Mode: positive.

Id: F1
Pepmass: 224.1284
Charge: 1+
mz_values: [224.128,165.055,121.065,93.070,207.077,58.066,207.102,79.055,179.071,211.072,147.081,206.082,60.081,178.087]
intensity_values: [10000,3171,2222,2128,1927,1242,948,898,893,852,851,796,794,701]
ion: ["precursor","C9H9O3+","C8H9O+","C7H9+",null,"C3H8N+","C12H15O3+","C6H7+","C10H11O3+",null,"C10H11O+",null,"C3H10N+","C10H12NO2+"]
-> Composition C12H18NO3+; not identified further. Elutes at 2.0 min.

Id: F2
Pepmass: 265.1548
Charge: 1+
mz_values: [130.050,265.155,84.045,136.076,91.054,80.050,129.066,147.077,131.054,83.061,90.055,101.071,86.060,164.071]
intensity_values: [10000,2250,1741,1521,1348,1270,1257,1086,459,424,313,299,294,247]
ion: ["C5H8NO3+","precursor","C4H6NO+","C8H10NO+","C7H7+","C5H6N+","C5H9N2O2+","C5H11N2O3+",null,"C4H7N2+",null,null,null,null]
-> Composition C14H21N2O3+; not identified further. Class: Carboxylic acids and derivatives. Elutes at 2.1 min.

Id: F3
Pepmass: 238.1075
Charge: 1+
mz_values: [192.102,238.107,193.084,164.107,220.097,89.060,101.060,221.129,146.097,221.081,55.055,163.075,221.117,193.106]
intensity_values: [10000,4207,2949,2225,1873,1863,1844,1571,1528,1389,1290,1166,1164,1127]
ion: ["C11H14NO2+","precursor",null,"C10H14NO+","C12H14NO3+","C4H9O2+","C5H9O2+",null,"C10H12N+","C12H13O4+","C4H7+","C10H11O2+",null,null]
-> Likely formula C12H15NO4 ([M+H]+, ion C12H16NO4+). Elutes at 2.2 min.
Chance of each structure for C12H15NO4 [M+H]+: COc1cc2c(cc1OC)CC(C(=O)O)NC2, p=6%; Salsoline-1-carboxylate, COc1cc2c(cc1O)CCNC2(C)C(=O)O, p=4%; CC(C)=CC=C1C=C(C(=O)O)NC(C(=O)O)C1, p=4%; COc1cc(O)cc2c1C(C)NC(C(=O)O)C2, p=3%; none of these, p=83%

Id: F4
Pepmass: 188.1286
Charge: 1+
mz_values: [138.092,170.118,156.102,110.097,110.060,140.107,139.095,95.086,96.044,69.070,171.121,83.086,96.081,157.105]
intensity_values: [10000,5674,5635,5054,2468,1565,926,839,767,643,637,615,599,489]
ion: ["C8H12NO+","C9H16NO2+","C8H14NO2+","C7H12N+","C6H8NO+","C8H14NO+",null,"C7H11+","C5H6NO+","C5H9+",null,"C6H11+","C6H10N+",null]
-> Likely formula C9H17NO3 ([M+H]+, ion C9H18NO3+). Elutes at 2.3 min.

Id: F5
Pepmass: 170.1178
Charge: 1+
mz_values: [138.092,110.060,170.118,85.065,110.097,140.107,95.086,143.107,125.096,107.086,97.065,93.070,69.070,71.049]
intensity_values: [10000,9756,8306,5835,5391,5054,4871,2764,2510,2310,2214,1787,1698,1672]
ion: ["C8H12NO+","C6H8NO+","precursor","C5H9O+","C7H12N+","C8H14NO+","C7H11+","C8H15O2+","C8H13O+","C8H11+","C6H9O+","C7H9+","C5H9+","C4H7O+"]
-> Composition C9H16NO2+; not identified further. Elutes at 2.3 min.

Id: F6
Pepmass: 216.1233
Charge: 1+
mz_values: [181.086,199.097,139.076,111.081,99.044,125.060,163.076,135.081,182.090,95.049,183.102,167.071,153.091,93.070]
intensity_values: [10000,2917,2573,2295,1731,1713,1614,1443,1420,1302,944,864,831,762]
ion: ["C10H13O3+","C10H15O4+","C8H11O2+","C7H11O+","C5H7O2+","C7H9O2+","C10H11O2+","C9H11O+",null,"C6H7O+",null,"C9H11O3+","C9H13O2+","C7H9+"]
-> Likely formula C10H14O4 ([M+NH4]+, ion C10H18NO4+). Elutes at 2.3 min.
Chance of each structure for C10H14O4 [M+NH4]+: 1-(2-methyl-5-oxooxolan-2-yl)pentane-1,4-dione, CC(=O)CCC(=O)C1(C)CCC(=O)O1, p=15%; 5-methyl-5-[(5-oxooxolan-2-yl)methyl]oxolan-2-one, CC1(CC2CCC(=O)O2)CCC(=O)O1, p=3%; none of these, p=82%

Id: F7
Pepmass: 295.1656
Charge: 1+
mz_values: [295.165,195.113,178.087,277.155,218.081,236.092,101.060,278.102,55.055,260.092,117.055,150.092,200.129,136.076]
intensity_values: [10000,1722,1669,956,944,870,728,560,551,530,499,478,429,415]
ion: ["precursor","C10H15N2O2+","C10H12NO2+","C15H21N2O3+","C12H12NO3+","C12H14NO4+","C5H9O2+",null,"C4H7+",null,"C5H9O3+","C9H12NO+","C10H18NO3+","C8H10NO+"]
-> Likely formula C15H22N2O4 ([M+H]+, ion C15H23N2O4+). Elutes at 2.3 min.
Chance of each structure for C15H22N2O4 [M+H]+: methyl 4-amino-N-(tert-butoxycarbonyl)phenylalaninate, COC(=O)C(Cc1ccc(N)cc1)NC(=O)OC(C)(C)C, p=14%; none of these, p=86%

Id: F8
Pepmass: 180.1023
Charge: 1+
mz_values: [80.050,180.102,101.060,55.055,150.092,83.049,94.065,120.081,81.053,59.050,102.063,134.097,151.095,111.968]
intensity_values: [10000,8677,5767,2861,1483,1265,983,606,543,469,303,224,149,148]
ion: ["C5H6N+","precursor","C5H9O2+","C4H7+","C9H12NO+","C5H7O+","C6H8N+","C8H10N+",null,"C3H7O+",null,null,null,null]
-> Composition C10H14NO2+; not identified further. Elutes at 2.4 min.
Chance of each structure for C10H14NO2 [M]+: carboxybutylpyridinium, O=C(O)CCCC[n+]1ccccc1, p=29%; none of these, p=71%

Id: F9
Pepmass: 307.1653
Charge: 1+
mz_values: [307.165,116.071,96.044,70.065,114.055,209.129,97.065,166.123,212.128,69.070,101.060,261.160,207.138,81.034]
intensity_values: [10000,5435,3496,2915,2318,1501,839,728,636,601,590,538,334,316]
ion: ["precursor","C5H10NO2+","C5H6NO+","C4H8N+","C5H8NO2+","C11H17N2O2+","C6H9O+","C10H16NO+","C11H18NO3+","C5H9+","C5H9O2+","C15H21N2O2+","C13H19O2+","C5H5O+"]
-> Composition C16H23N2O4+; not identified further. Class: Carboxylic acids and derivatives. Elutes at 2.4 min.

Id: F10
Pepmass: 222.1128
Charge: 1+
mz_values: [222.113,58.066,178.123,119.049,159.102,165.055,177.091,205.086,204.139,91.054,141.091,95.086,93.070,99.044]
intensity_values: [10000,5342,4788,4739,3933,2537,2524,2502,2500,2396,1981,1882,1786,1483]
ion: ["precursor","C3H8N+","C11H16NO+","C8H7O+",null,"C9H9O3+","C11H13O2+","C12H13O3+",null,"C7H7+","C8H13O2+","C7H11+","C7H9+","C5H7O2+"]
-> Composition C12H16NO3+; not identified further. Elutes at 2.4 min.

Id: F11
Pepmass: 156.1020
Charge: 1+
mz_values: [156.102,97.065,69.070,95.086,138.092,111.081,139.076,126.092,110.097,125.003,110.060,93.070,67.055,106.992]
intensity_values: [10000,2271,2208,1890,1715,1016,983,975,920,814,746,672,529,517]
ion: ["precursor","C6H9O+","C5H9+","C7H11+","C8H12NO+","C7H11O+","C8H11O2+","C7H12NO+","C7H12N+",null,"C6H8NO+","C7H9+","C5H7+",null]
-> Composition C8H14NO2+; not identified further. Elutes at 2.5 min.

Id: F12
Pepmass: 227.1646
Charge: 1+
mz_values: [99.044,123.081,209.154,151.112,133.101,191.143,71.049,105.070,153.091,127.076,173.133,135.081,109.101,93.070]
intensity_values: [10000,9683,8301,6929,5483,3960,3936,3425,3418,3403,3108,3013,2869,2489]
ion: ["C5H7O2+","C8H11O+","C13H21O2+","C10H15O+","C10H13+","C13H19O+","C4H7O+","C8H9+","C9H13O2+","C7H11O2+","C13H17+",null,"C8H13+","C7H9+"]
-> Level 3: related to the [M+H]+ ion of 7-methylidene-10-oxo-4-propan-2-ylundec-5-enoic acid, C=C(C=CC(CCC(=O)O)C(C)C)CCC(C)=O, with -C2H2 (-26.0157 Da). So [M+H]+ of C13H22O3. The formula is firmer than the structure. Elutes at 2.5 min.

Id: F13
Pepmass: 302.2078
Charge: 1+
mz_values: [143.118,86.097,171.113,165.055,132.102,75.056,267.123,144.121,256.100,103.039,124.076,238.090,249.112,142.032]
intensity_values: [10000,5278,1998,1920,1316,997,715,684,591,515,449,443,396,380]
ion: ["C7H15N2O+","C5H12N+","C8H15N2O2+","C9H9O3+","C6H14NO2+","C2H7N2O+",null,null,null,"C4H7O3+","C7H10NO+",null,null,null]
-> Likely formula C14H27N3O4 ([M+H]+, ion C14H28N3O4+). Elutes at 2.6 min.
Chance of each structure for C14H27N3O4 [M+H]+: Gly-Ile-Ile, CCC(C)C(NC(=O)C(NC(=O)CN)C(C)CC)C(=O)O, p=17%; Gly-Leu-Ile, CCC(C)C(NC(=O)C(CC(C)C)NC(=O)CN)C(=O)O, p=5%; Gly-Ile-Leu, CCC(C)C(NC(=O)CN)C(=O)NC(CC(C)C)C(=O)O, p=4%; none of these, p=74%

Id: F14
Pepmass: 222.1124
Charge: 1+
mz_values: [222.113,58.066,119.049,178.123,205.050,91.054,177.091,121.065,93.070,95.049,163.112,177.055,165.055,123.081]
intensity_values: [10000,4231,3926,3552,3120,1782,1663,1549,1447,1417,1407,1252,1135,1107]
ion: ["precursor","C3H8N+","C8H7O+","C11H16NO+",null,"C7H7+","C11H13O2+","C8H9O+","C7H9+","C6H7O+","C11H15O+","C10H9O3+","C9H9O3+","C8H11O+"]
-> Composition C12H16NO3+; not identified further. Elutes at 2.7 min.

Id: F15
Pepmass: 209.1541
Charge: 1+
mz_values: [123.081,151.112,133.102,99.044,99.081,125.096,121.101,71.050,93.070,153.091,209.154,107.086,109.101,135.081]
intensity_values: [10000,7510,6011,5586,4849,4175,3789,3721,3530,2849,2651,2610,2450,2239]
ion: ["C8H11O+","C10H15O+","C10H13+","C5H7O2+","C6H11O+","C8H13O+","C9H13+","C4H7O+","C7H9+","C9H13O2+","precursor","C8H11+","C8H13+","C9H11O+"]
-> Composition C13H21O2+; not identified further. Elutes at 2.7 min.

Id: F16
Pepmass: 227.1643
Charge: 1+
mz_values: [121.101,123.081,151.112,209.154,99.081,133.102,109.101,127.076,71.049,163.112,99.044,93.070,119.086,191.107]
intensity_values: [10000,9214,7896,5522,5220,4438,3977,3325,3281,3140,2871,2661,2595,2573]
ion: ["C9H13+","C8H11O+","C10H15O+","C13H21O2+","C6H11O+","C10H13+","C8H13+","C7H11O2+","C4H7O+","C11H15O+","C5H7O2+","C7H9+","C9H11+",null]
-> Composition C13H23O3+; not identified further. Elutes at 2.7 min.

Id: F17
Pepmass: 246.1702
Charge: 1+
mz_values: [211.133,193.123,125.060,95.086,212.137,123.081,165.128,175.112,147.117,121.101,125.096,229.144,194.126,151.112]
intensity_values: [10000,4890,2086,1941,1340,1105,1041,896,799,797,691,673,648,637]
ion: ["C12H19O3+","C12H17O2+","C7H9O2+","C7H11+",null,"C8H11O+","C11H17O+","C12H15O+","C11H15+","C9H13+","C8H13O+","C12H21O4+",null,"C10H15O+"]
-> Composition C12H24NO4+; not identified further. Elutes at 2.8 min.

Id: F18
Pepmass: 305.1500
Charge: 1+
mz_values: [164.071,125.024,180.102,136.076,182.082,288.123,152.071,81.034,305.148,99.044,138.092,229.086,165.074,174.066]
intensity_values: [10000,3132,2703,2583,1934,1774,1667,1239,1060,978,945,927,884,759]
ion: ["C9H10NO2+","C6H5O3+","C10H14NO2+","C8H10NO+","C9H12NO3+","C16H18NO4+","C8H10NO2+","C5H5O+","precursor","C5H7O2+","C8H12NO+","C14H13O3+",null,null]
-> Composition C16H21N2O4+; not identified further. Elutes at 2.8 min.

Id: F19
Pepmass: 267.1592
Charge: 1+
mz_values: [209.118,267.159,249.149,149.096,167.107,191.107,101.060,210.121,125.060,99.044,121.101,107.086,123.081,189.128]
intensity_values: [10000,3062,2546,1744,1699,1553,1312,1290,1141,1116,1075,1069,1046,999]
ion: ["C12H17O3+","precursor","C15H21O3+","C10H13O+","C10H15O2+","C12H15O2+","C5H9O2+",null,"C7H9O2+","C5H7O2+","C9H13+","C8H11+","C8H11O+","C13H17O+"]
-> Composition C15H23O4+; not identified further. Elutes at 3.0 min.

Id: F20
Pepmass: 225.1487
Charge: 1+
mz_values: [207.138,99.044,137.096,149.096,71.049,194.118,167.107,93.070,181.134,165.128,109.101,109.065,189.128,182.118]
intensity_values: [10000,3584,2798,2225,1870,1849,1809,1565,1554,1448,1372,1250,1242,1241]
ion: ["C13H19O2+","C5H7O2+","C9H13O+","C10H13O+","C4H7O+",null,"C10H15O2+","C7H9+",null,"C11H17O+","C8H13+","C7H9O+","C13H17O+",null]
-> Composition C13H21O3+; not identified further. Elutes at 3.0 min.

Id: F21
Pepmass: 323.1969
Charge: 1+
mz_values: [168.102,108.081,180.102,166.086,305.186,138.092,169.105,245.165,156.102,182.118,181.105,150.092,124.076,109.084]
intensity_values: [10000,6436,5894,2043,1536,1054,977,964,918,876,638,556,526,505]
ion: ["C9H14NO2+","C7H10N+","C10H14NO2+","C9H12NO2+","C17H25N2O3+","C8H12NO+",null,"C15H21N2O+","C8H14NO2+","C10H16NO2+",null,"C9H12NO+","C7H10NO+",null]
-> Best ion formula, uncertain: C17H27N2O4+. Elutes at 3.1 min.

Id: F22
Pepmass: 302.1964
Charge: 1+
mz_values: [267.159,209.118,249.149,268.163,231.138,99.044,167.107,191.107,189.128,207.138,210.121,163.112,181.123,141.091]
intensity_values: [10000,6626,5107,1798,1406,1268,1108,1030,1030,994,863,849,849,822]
ion: ["C15H23O4+","C12H17O3+","C15H21O3+",null,"C15H19O2+","C5H7O2+","C10H15O2+","C12H15O2+","C13H17O+","C13H19O2+",null,"C11H15O+","C11H17O2+","C8H13O2+"]
-> Likely formula C15H24O5 ([M+NH4]+, ion C15H28NO5+). Elutes at 3.1 min.

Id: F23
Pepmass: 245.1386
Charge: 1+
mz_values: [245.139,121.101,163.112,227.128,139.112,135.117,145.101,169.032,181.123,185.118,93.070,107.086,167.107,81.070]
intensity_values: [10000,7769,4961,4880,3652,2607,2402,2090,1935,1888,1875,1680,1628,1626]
ion: ["precursor","C9H13+","C11H15O+","C12H19O4+","C9H15O+","C10H15+","C11H13+",null,"C11H17O2+","C10H17O3+","C7H9+","C8H11+","C10H15O2+","C6H9+"]
-> Composition C12H21O5+; not identified further. Elutes at 3.1 min.

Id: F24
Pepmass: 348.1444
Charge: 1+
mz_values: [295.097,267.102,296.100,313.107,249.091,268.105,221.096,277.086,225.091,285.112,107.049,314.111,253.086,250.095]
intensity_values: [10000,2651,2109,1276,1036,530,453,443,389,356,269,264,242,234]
ion: ["C18H15O4+","C17H15O3+",null,"C18H17O5+","C17H13O2+",null,"C16H13O+","C18H13O3+",null,null,null,null,null,null]
-> Likely formula C18H18O6 ([M+NH4]+, ion C18H22NO6+). Elutes at 3.2 min.
Chance of each structure for C18H18O6 [M+NH4]+: O=C(O)CCc1ccc(O)c(-c2cc(CCC(=O)O)ccc2O)c1, p=21%; 2,2-bis(3-hydroxyphenyl)hexanedioic acid, O=C(O)CCCC(C(=O)O)(c1cccc(O)c1)c1cccc(O)c1, p=5%; none of these, p=74%

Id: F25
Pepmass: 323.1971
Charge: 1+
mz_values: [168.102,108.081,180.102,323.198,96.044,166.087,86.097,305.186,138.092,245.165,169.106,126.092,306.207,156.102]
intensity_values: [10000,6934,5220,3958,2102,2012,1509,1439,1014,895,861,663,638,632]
ion: ["C9H14NO2+","C7H10N+","C10H14NO2+","precursor","C5H6NO+","C9H12NO2+","C5H12N+","C17H25N2O3+","C8H12NO+","C15H21N2O+",null,"C7H12NO+",null,"C8H14NO2+"]
-> Best ion formula, uncertain: C17H27N2O4+. Elutes at 3.2 min.

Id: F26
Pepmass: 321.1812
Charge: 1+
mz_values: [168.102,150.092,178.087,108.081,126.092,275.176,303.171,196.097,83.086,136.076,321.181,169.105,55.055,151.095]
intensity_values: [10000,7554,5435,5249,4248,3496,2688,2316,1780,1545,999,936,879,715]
ion: ["C9H14NO2+","C9H12NO+","C10H12NO2+","C7H10N+","C7H12NO+","C16H23N2O2+","C17H23N2O3+","C10H14NO3+","C6H11+","C8H10NO+","precursor",null,"C4H7+",null]
-> Composition C17H25N2O4+; not identified further. Elutes at 3.3 min.

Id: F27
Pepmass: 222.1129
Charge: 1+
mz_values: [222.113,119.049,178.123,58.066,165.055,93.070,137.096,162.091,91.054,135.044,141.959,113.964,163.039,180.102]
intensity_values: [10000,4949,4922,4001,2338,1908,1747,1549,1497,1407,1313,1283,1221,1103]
ion: ["precursor","C8H7O+","C11H16NO+","C3H8N+","C9H9O3+","C7H9+","C9H13O+","C10H12NO+","C7H7+","C8H7O2+",null,null,"C9H7O3+","C10H14NO2+"]
-> Composition C12H16NO3+; not identified further. Elutes at 3.5 min.

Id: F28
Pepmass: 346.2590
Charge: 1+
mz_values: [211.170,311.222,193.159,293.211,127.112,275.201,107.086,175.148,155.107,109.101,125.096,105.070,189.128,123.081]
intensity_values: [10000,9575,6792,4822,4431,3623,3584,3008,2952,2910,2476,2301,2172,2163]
ion: ["C13H23O2+","C18H31O4+",null,"C18H29O3+","C8H15O+","C18H27O2+","C8H11+","C13H19+","C9H15O2+","C8H13+","C8H13O+","C8H9+","C13H17O+","C8H11O+"]
-> Likely formula C18H32O5 ([M+NH4]+, ion C18H36NO5+). Elutes at 3.5 min.

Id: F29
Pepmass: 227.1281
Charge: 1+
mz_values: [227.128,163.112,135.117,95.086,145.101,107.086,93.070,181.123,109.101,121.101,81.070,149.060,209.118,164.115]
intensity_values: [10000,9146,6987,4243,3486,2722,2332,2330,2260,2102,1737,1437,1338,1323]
ion: ["precursor","C11H15O+","C10H15+","C7H11+","C11H13+","C8H11+","C7H9+","C11H17O2+","C8H13+","C9H13+","C6H9+","C9H9O2+","C12H17O3+",null]
-> Composition C12H19O4+; not identified further. Elutes at 3.6 min.

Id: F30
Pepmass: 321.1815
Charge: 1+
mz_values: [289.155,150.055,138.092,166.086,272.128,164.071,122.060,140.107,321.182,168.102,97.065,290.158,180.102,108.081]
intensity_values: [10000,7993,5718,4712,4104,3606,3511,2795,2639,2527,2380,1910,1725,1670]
ion: ["C16H21N2O3+","C8H8NO2+","C8H12NO+","C9H12NO2+","C16H18NO3+","C9H10NO2+","C7H8NO+","C8H14NO+","precursor","C9H14NO2+","C6H9O+",null,"C10H14NO2+","C7H10N+"]
-> Best ion formula, uncertain: C17H25N2O4+. Another ion of the same compound would help confirm this. Elutes at 3.6 min.

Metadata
Organism: Homo sapiens
Acquired on: Q Exactive
Study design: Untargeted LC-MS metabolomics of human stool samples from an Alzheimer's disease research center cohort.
Material: stool
Project: U19 Stanford ADRC Samples
